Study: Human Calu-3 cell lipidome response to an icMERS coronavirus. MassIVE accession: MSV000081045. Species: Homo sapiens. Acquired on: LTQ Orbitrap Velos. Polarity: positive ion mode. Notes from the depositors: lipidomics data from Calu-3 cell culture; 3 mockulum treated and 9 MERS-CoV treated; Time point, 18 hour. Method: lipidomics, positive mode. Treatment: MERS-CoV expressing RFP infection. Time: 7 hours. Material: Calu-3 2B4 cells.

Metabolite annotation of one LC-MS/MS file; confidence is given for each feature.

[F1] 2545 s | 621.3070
147.117 ... 209 = C11H15+
159.080 ... 186 = C11H11O+
175.015 ... 67 = C6H8O4P+
193.041 ... 112
205.041 ... 57
213.163 ... 163 = C16H21+
215.143 ... 496 = C15H19O+
223.051 ... 999 = C11H12O3P+
241.062 ... 110 = C11H14O4P+
243.174 ... 125 = C17H23O+
244.998 ... 140 = C5H11O7P2+
271.205 ... 845 = C19H27O+
279.114 ... 787 = C15H20O3P+
297.124 ... 121 = C15H22O4P+
321.027 ... 107
335.177 ... 211 = C19H28O3P+
377.092 ... 149
397.059 ... 171 = C17H19O7P2+
433.153 ... 812 = C19H31O7P2+
453.121 ... 593 = C21H27O7P2+
509.184 ... 618 = C25H35O7P2+
621.309 ... 840 = C33H51O7P2+ precursor
C33H51O7P2+; most likely C33H50O7P2 as [M+H]+. No structure assigned. Class: Benzene and substituted derivatives. Confidence 0.96.
Possible structures for C33H50O7P2 [M+H]+ (probability): CC(C)(C)c1ccc(OP2OCC3(CO2)COP(=O)(Oc2ccc(C(C)(C)C)cc2C(C)(C)C)OC3)c(C(C)(C)C)c1: 30%; CC(C)(C)c1ccc(OP2(=O)OCC3(CO2)COP(=O)(c2ccc(C(C)(C)C)cc2C(C)(C)C)OC3)c(C(C)(C)C)c1 (in silico): 4%; none of these: 66%

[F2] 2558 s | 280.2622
95.085 ... 60 = C7H11+
109.101 ... 63 = C8H13+
114.091 ... 41 = C6H12NO+
121.101 ... 31 = C9H13+
123.117 ... 47 = C9H15+
128.107 ... 39 = C7H14NO+
135.117 ... 37 = C10H15+
137.132 ... 32 = C10H17+
142.122 ... 39 = C8H16NO+
149.132 ... 45 = C11H17+
151.148 ... 44 = C11H19+
156.138 ... 35 = C9H18NO+
161.132 ... 35
163.148 ... 36 = C12H19+
165.164 ... 60 = C12H21+
170.154 ... 35 = C10H20NO+
175.148 ... 39
179.179 ... 52 = C13H23+
184.169 ... 38 = C11H22NO+ (C7H12 lost)
245.226 ... 411 = C18H29+ (H2O + NH3 lost)
263.237 ... 646 = C18H31O+ (NH3 lost)
280.263 ... 999 = C18H34NO+ precursor
The ion is C18H34NO+. Confidence 1.00.

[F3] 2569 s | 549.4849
93.070 ... 36 = C7H9+
95.085 ... 312 = C7H11+
97.101 ... 156 = C7H13+
107.085 ... 39 = C8H11+
109.101 ... 219 = C8H13+
111.116 ... 80 = C8H15+
121.101 ... 171 = C9H13+
123.117 ... 165 = C9H15+
125.132 ... 21 = C9H17+
135.117 ... 173 = C10H15+
137.132 ... 105 = C10H17+
149.132 ... 79 = C11H17+
151.148 ... 36 = C11H19+
153.127 ... 29 = C10H17O+
163.148 ... 37 = C12H19+
211.206 ... 20 = C14H27O+
219.211 ... 66 = C16H27+
237.221 ... 183 = C16H29O+
239.237 ... 108 = C16H31O+
265.252 ... 20 = C18H33O+
377.399 ... 17
549.487 ... 999 = C35H65O4+ precursor
C35H65O4+; most likely C35H66O5 as [M+H-H2O]+. No structure assigned. Class: Glycerolipids. Confidence 0.92.

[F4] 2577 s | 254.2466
95.085 ... 28 = C7H11+
97.101 ... 48 = C7H13+
100.075 ... 29 = C5H10NO+
109.101 ... 30 = C8H13+
111.080 ... 24 = C7H11O+
111.117 ... 25 = C8H15+
114.091 ... 53 = C6H12NO+
121.101 ... 29 = C9H13+
123.117 ... 32 = C9H15+
128.107 ... 46 = C7H14NO+
135.117 ... 52 = C10H15+
137.132 ... 25 = C10H17+
139.112 ... 22 = C9H15O+
142.123 ... 30 = C8H16NO+
149.132 ... 47
156.138 ... 25 = C9H18NO+ (C7H14 lost)
163.148 ... 39
170.154 ... 22 = C10H20NO+ (C6H12 lost)
184.170 ... 23 = C11H22NO+ (C5H10 lost)
219.211 ... 262 = C16H27+ (H2O + NH3 lost)
237.221 ... 235 = C16H29O+ (NH3 lost)
254.248 ... 999 = C16H32NO+ precursor
C16H32NO+; most likely C16H31NO as [M+H]+. No structure assigned. Class: Fatty Acyls. Confidence 0.91.

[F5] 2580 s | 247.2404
93.069 ... 92 = C7H9+
95.085 ... 113 = C7H11+
97.100 ... 18 = C7H13+
107.085 ... 104 = C8H11+
109.101 ... 73 = C8H13+
111.116 ... 8
121.101 ... 244 = C9H13+
123.117 ... 47 = C9H15+
135.117 ... 375 = C10H15+
137.132 ... 26 = C10H17+
149.132 ... 283 = C11H17+ (C7H14 lost)
151.148 ... 28 = C11H19+ (C7H12 lost)
163.148 ... 178 = C12H19+ (C6H12 lost)
165.163 ... 37 = C12H21+ (C6H10 lost)
177.164 ... 107 = C13H21+ (C5H10 lost)
179.181 ... 11
191.179 ... 93 = C14H23+ (C4H8 lost)
205.195 ... 40 = C15H25+ (C3H6 lost)
206.976 ... 35
247.242 ... 999 = C18H31+ precursor
The ion is C18H31+. Confidence 1.00.

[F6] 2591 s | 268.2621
95.085 ... 33 = C7H11+
97.101 ... 51 = C7H13+
100.075 ... 18 = C5H10NO+
109.101 ... 24 = C8H13+
111.116 ... 25 = C8H15+
114.091 ... 40 = C6H12NO+
121.101 ... 21 = C9H13+
123.117 ... 20 = C9H15+
128.107 ... 26 = C7H14NO+
135.117 ... 36 = C10H15+
139.112 ... 22 = C9H15O+
142.122 ... 22 = C8H16NO+
149.132 ... 40
156.138 ... 21 = C9H18NO+
163.148 ... 28
170.154 ... 17 = C10H20NO+ (C7H14 lost)
177.164 ... 21
227.925 ... 43
233.226 ... 189 = C17H29+ (H2O + NH3 lost)
237.921 ... 29
251.236 ... 182 = C17H31O+ (NH3 lost)
268.263 ... 999 = C17H34NO+ precursor
The ion is C17H34NO+. Confidence 0.98.

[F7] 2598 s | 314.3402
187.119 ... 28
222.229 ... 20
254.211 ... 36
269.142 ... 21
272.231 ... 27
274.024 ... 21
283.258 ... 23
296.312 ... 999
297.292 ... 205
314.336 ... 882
No confident match or formula.

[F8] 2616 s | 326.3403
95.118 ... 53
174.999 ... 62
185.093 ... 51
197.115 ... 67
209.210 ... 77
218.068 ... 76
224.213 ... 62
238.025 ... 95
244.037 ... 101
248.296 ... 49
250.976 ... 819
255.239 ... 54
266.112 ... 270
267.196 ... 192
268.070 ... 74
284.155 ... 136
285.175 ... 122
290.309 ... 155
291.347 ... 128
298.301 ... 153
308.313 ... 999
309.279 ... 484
Unknown.

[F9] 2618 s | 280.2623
95.085 ... 54 = C7H11+
109.101 ... 58 = C8H13+
114.091 ... 39 = C6H12NO+
123.117 ... 43 = C9H15+
128.107 ... 41 = C7H14NO+
135.117 ... 38 = C10H15+
137.132 ... 36 = C10H17+
142.123 ... 38 = C8H16NO+
147.117 ... 35 = C11H15+
149.132 ... 45 = C11H17+
151.148 ... 40 = C11H19+
156.138 ... 34 = C9H18NO+
161.132 ... 37
163.148 ... 38 = C12H19+
165.164 ... 52 = C12H21+
170.154 ... 33 = C10H20NO+
175.148 ... 34
179.179 ... 46 = C13H23+
184.169 ... 36 = C11H22NO+ (C7H12 lost)
245.226 ... 395 = C18H29+ (H2O + NH3 lost)
263.237 ... 632 = C18H31O+ (NH3 lost)
280.263 ... 999 = C18H34NO+ precursor
The ion is C18H34NO+. Class: Fatty Acyls. Confidence 1.00.

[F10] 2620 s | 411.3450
95.085 ... 230 = C7H11+
97.101 ... 130 = C7H13+
109.101 ... 203 = C8H13+
121.101 ... 148 = C9H13+
123.117 ... 153 = C9H15+
135.117 ... 172 = C10H15+
137.132 ... 101 = C10H17+
139.112 ... 119 = C9H15O+
149.132 ... 123 = C11H17+
153.127 ... 133 = C10H17O+
163.148 ... 116 = C12H19+
167.143 ... 132 = C11H19O+
177.163 ... 105 = C13H21+
217.018 ... 172
275.273 ... 235 = C20H35+
293.283 ... 366 = C20H37O+
303.268 ... 301
321.278 ... 753 = C21H37O2+ (C4H10O2 lost)
339.289 ... 999 = C21H39O3+ (C4H8O lost)
357.299 ... 769 = C21H41O4+ (C4H6 lost)
393.336 ... 216 = C25H45O3+ (H2O lost)
411.347 ... 810 = C25H47O4+ precursor
Best ion formula, uncertain: C25H47O4+. Confidence 0.74.

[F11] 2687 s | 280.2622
95.085 ... 60 = C7H11+
109.101 ... 64 = C8H13+
114.091 ... 40 = C6H12NO+
123.117 ... 50 = C9H15+
128.107 ... 40 = C7H14NO+
135.117 ... 36 = C10H15+
137.132 ... 34 = C10H17+
142.123 ... 40 = C8H16NO+
147.117 ... 32 = C11H15+
149.132 ... 52 = C11H17+
151.148 ... 41 = C11H19+
156.138 ... 38 = C9H18NO+
161.132 ... 32
163.148 ... 39 = C12H19+
165.164 ... 53 = C12H21+
170.154 ... 32 = C10H20NO+
175.148 ... 40
179.179 ... 52 = C13H23+
184.170 ... 33 = C11H22NO+ (C7H12 lost)
245.226 ... 385 = C18H29+ (H2O + NH3 lost)
263.237 ... 626 = C18H31O+ (NH3 lost)
280.263 ... 999 = C18H34NO+ precursor
The ion is C18H34NO+. Class: Fatty Acyls. Confidence 1.00.

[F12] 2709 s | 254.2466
95.085 ... 77 = C7H11+
97.101 ... 132 = C7H13+
100.075 ... 68 = C5H10NO+
109.101 ... 65 = C8H13+
111.080 ... 57 = C7H11O+
111.117 ... 66 = C8H15+
114.091 ... 121 = C6H12NO+
121.101 ... 80 = C9H13+
123.117 ... 71 = C9H15+
125.096 ... 58 = C8H13O+
128.107 ... 97 = C7H14NO+
135.117 ... 123 = C10H15+
137.132 ... 47 = C10H17+
139.112 ... 56 = C9H15O+
142.123 ... 58 = C8H16NO+
149.132 ... 116
156.138 ... 46 = C9H18NO+ (C7H14 lost)
163.148 ... 89
170.154 ... 43 = C10H20NO+ (C6H12 lost)
219.210 ... 400 = C16H27+ (H2O + NH3 lost)
237.221 ... 326 = C16H29O+ (NH3 lost)
254.247 ... 999 = C16H32NO+ precursor
C16H32NO+; most likely C16H31NO as [M+H]+. No structure assigned. Class: Fatty Acyls. Confidence 0.91.
